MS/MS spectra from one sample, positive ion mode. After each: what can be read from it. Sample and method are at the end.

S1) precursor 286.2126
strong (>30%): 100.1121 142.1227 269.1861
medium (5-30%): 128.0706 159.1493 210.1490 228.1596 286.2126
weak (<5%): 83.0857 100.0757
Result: Composition C14H28N3O3+; not identified further. (p = 0.98). Retention time: 3.1 min.
Fragment ions: 286.2126 = C14H28N3O3+ (precursor) | 269.1861 = C14H25N2O3+ (loss of NH3) | 228.1596 = C12H22NO3+ (loss of C2H6N2) | 210.1490 = C12H20NO2+ (loss of C2H8N2O) | 159.1493 = C8H19N2O+ (loss of C6H9NO2) | 142.1227 = C8H16NO+ (loss of C6H12N2O2) | 100.1121 = C6H14N+ (loss of C8H14N2O3) | 100.0757 = C5H10NO+ (loss of C9H18N2O2) | 83.0857 = C6H11+

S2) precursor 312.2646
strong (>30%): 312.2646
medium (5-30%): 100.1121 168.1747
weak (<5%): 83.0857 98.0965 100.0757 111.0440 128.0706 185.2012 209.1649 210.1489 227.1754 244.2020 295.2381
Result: Composition C17H34N3O2+; not identified further. (p = 0.97). Retention time: 3.2 min.
Fragment ions: 312.2646 = C17H34N3O2+ (precursor) | 295.2381 = C17H31N2O2+ (loss of NH3) | 244.2020 = C12H26N3O2+ (loss of C5H8) | 227.1754 = C12H23N2O2+ (loss of C5H11N) | 210.1489 = C12H20NO2+ (loss of C5H14N2) | 209.1649 = C12H21N2O+ (loss of C5H13NO) | 185.2012 = C11H25N2+ (loss of C6H9NO2) | 168.1747 = C11H22N+ (loss of C6H12N2O2) | 111.0440 = C6H7O2+ | 100.1121 = C6H14N+ | 100.0757 = C5H10NO+ | 98.0965 = C6H12N+ | 83.0857 = C6H11+

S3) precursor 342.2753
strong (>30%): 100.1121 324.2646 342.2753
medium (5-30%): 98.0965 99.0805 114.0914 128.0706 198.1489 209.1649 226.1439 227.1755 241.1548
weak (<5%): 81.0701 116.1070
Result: Ion C18H36N3O3+, likely [M+H]+ of C18H35N3O3; structure open. (p = 0.89). Retention time: 3.1 min.
Fragment ions: 342.2753 = C18H36N3O3+ (precursor) | 324.2646 = C18H34N3O2+ (loss of H2O) | 241.1548 = C12H21N2O3+ (loss of C6H15N) | 227.1755 = C12H23N2O2+ (loss of C6H13NO) | 226.1439 = C12H20NO3+ (loss of C6H16N2) | 209.1649 = C12H21N2O+ (loss of C6H15NO2) | 198.1489 = C11H20NO2+ (loss of C7H16N2O) | 116.1070 = C6H14NO+ | 114.0914 = C6H12NO+ | 100.1121 = C6H14N+ | 99.0805 = C6H11O+ | 98.0965 = C6H12N+ | 81.0701 = C6H9+

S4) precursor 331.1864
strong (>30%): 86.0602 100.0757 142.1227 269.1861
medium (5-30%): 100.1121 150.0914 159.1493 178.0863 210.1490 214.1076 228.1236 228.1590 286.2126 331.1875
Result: Ion C15H27N2O6+, likely [M+H]+ of C15H26N2O6; structure open. (p = 0.83). Retention time: 3.1 min.
Fragment ions: 331.1875 = C15H27N2O6+ (precursor) | 269.1861 = C14H25N2O3+ (loss of CH2O3) | 228.1590 = C12H22NO3+ (loss of C3H5NO3) | 228.1236 = C11H18NO4+ (loss of C4H9NO2) | 214.1076 = C10H16NO4+ (loss of C5H11NO2) | 210.1490 = C12H20NO2+ (loss of C3H7NO4) | 178.0863 = C10H12NO2+ (loss of C5H15NO4) | 159.1493 = C8H19N2O+ (loss of C7H8O5) | 150.0914 = C9H12NO+ (loss of C6H15NO5) | 142.1227 = C8H16NO+ (loss of C7H11NO5) | 100.1121 = C6H14N+ | 100.0757 = C5H10NO+ | 86.0602 = C4H8NO+

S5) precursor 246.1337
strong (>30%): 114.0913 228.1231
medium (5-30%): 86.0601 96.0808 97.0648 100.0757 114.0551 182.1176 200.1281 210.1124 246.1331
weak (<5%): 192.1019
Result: Ion C11H20NO5+, likely [M+H]+ of C11H19NO5; structure open. Class: Fatty Acyls. (p = 1.00). Retention time: 3.1 min.
Candidates for C11H19NO5 [M+H]+, with the chance of each: 6-(4-carboxybutanoylamino)hexanoic acid, O=C(O)CCCCCNC(=O)CCCC(=O)O (in silico) 0.19 | none of these 0.81
Fragment ions: 246.1331 = C11H20NO5+ (precursor) | 228.1231 = C11H18NO4+ (loss of H2O) | 210.1124 = C11H16NO3+ (loss of 2 H2O) | 200.1281 = C10H18NO3+ (loss of CH2O2) | 192.1019 = C11H14NO2+ (loss of 3 H2O) | 182.1176 = C10H16NO2+ (loss of CH2O2 + H2O) | 114.0913 = C6H12NO+ (loss of C5H8O4) | 114.0551 = C5H8NO2+ (loss of C6H12O3) | 100.0757 = C5H10NO+ (loss of C6H10O4) | 97.0648 = C6H9O+ (loss of C5H11NO4) | 96.0808 = C6H10N+ (loss of C5H10O5) | 86.0601 = C4H8NO+ (loss of C7H12O4)

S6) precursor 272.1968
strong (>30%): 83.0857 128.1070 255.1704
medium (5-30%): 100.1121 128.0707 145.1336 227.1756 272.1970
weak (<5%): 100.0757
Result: Composition C13H26N3O3+; not identified further. Class: Carboxylic acids and derivatives. (p = 0.96). Retention time: 3.1 min.
Fragment ions: 272.1970 = C13H26N3O3+ (precursor) | 255.1704 = C13H23N2O3+ (loss of NH3) | 227.1756 = C12H23N2O2+ (loss of CH3NO) | 145.1336 = C7H17N2O+ (loss of C6H9NO2) | 128.1070 = C7H14NO+ (loss of C6H12N2O2) | 100.1121 = C6H14N+ (loss of C7H12N2O3) | 100.0757 = C5H10NO+ (loss of C8H16N2O2) | 83.0857 = C6H11+ (loss of C7H15N3O3)

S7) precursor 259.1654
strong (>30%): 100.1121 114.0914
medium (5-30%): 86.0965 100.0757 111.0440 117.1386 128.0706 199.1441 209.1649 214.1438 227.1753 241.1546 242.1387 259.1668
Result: Ion C12H23N2O4+, likely [M+H]+ of C12H22N2O4; structure open. (p = 0.96). Retention time: 3.2 min.
Fragment ions: 259.1668 = C12H23N2O4+ (precursor) | 242.1387 = C12H20NO4+ (loss of NH3) | 241.1546 = C12H21N2O3+ (loss of H2O) | 214.1438 = C11H20NO3+ (loss of CH3NO) | 199.1441 = C10H19N2O2+ (loss of C2H4O2) | 117.1386 = C6H17N2+ (loss of C6H6O4) | 114.0914 = C6H12NO+ (loss of C6H11NO3) | 111.0440 = C6H7O2+ (loss of C6H16N2O2) | 100.1121 = C6H14N+ (loss of C6H9NO4) | 100.0757 = C5H10NO+ (loss of C7H13NO3) | 86.0965 = C5H12N+ (loss of C7H11NO4)

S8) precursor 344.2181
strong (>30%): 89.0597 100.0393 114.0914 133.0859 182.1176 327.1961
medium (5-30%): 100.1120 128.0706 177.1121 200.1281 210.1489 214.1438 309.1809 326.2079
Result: Composition C16H30N3O5+; not identified further. (p = 0.95). Retention time: 3.1 min.
Fragment ions: 326.2079 = C16H28N3O4+ (loss of H2O) | 309.1809 = C16H25N2O4+ (loss of H2O + NH3) | 214.1438 = C11H20NO3+ (loss of C5H10N2O2) | 210.1489 = C12H20NO2+ (loss of C4H10N2O3) | 200.1281 = C10H18NO3+ (loss of C6H12N2O2) | 182.1176 = C10H16NO2+ (loss of C6H14N2O3) | 177.1121 = C8H17O4+ (loss of C8H13N3O) | 133.0859 = C6H13O3+ | 114.0914 = C6H12NO+ | 100.1120 = C6H14N+ | 100.0393 = C4H6NO2+ | 89.0597 = C4H9O2+

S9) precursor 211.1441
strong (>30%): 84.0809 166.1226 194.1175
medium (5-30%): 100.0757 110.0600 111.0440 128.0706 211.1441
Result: Ion C11H19N2O2+, likely [M+H]+ of C11H18N2O2; structure open. (p = 0.74). Retention time: 3.1 min.
Fragment ions: 211.1441 = C11H19N2O2+ (precursor) | 194.1175 = C11H16NO2+ (loss of NH3) | 166.1226 = C10H16NO+ (loss of CH3NO) | 111.0440 = C6H7O2+ (loss of C5H12N2) | 110.0600 = C6H8NO+ (loss of C5H11NO) | 100.0757 = C5H10NO+ (loss of C6H9NO) | 84.0809 = C5H10N+ (loss of C6H9NO2)

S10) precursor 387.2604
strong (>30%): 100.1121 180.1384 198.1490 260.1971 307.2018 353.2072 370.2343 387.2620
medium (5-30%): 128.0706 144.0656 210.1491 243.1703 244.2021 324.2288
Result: Ion C18H35N4O5+, likely [M+H]+ of C18H34N4O5; structure open. (p = 0.88). Retention time: 3.2 min.
Fragment ions: 387.2620 = C18H35N4O5+ (precursor) | 370.2343 = C18H32N3O5+ (loss of NH3) | 324.2288 = C17H30N3O3+ (loss of CH5NO2) | 307.2018 = C17H27N2O3+ (loss of CH8N2O2) | 260.1971 = C12H26N3O3+ (loss of C6H9NO2) | 244.2021 = C12H26N3O2+ (loss of C6H9NO3) | 243.1703 = C12H23N2O3+ (loss of C6H12N2O2) | 210.1491 = C12H20NO2+ (loss of C6H15N3O3) | 198.1490 = C11H20NO2+ (loss of C7H15N3O3) | 180.1384 = C11H18NO+ | 144.0656 = C6H10NO3+ | 100.1121 = C6H14N+

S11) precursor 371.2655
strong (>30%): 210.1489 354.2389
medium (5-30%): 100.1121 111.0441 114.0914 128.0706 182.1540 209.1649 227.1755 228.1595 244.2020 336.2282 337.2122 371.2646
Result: Composition C18H35N4O4+; not identified further. (p = 1.00). Retention time: 3.2 min.
Fragment ions: 371.2646 = C18H35N4O4+ (precursor) | 354.2389 = C18H32N3O4+ (loss of NH3) | 336.2282 = C18H30N3O3+ (loss of H2O + NH3) | 244.2020 = C12H26N3O2+ (loss of C6H9NO2) | 228.1595 = C12H22NO3+ (loss of C6H13N3O) | 227.1755 = C12H23N2O2+ (loss of C6H12N2O2) | 210.1489 = C12H20NO2+ (loss of C6H15N3O2) | 209.1649 = C12H21N2O+ (loss of C6H14N2O3) | 182.1540 = C11H20NO+ (loss of C7H15N3O3) | 114.0914 = C6H12NO+ | 111.0441 = C6H7O2+ | 100.1121 = C6H14N+

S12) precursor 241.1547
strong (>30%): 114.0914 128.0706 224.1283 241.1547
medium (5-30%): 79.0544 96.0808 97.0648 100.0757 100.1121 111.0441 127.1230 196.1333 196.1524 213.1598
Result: Composition C12H21N2O3+; not identified further. (p = 0.97). Retention time: 3.1 min.
Fragment ions: 241.1547 = C12H21N2O3+ (precursor) | 224.1283 = C12H18NO3+ (loss of NH3) | 213.1598 = C11H21N2O2+ (loss of CO) | 196.1333 = C11H18NO2+ (loss of CH3NO) | 127.1230 = C7H15N2+ (loss of C5H6O3) | 114.0914 = C6H12NO+ (loss of C6H9NO2) | 111.0441 = C6H7O2+ (loss of C6H14N2O) | 100.1121 = C6H14N+ (loss of C6H7NO3) | 100.0757 = C5H10NO+ (loss of C7H11NO2) | 97.0648 = C6H9O+ (loss of C6H12N2O2) | 96.0808 = C6H10N+ (loss of C6H11NO3) | 79.0544 = C6H7+ (loss of C6H14N2O3)

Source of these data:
Source given for the study: environmental samples
Mass spectrometer: Q Exactive
Study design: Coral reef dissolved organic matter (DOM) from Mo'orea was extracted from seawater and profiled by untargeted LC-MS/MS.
Material: seawater DOM (PPL extract)
Method: Q Exactive LC-MS/MS, PPL extract
Setting: coral reef, Mo'orea
Dataset: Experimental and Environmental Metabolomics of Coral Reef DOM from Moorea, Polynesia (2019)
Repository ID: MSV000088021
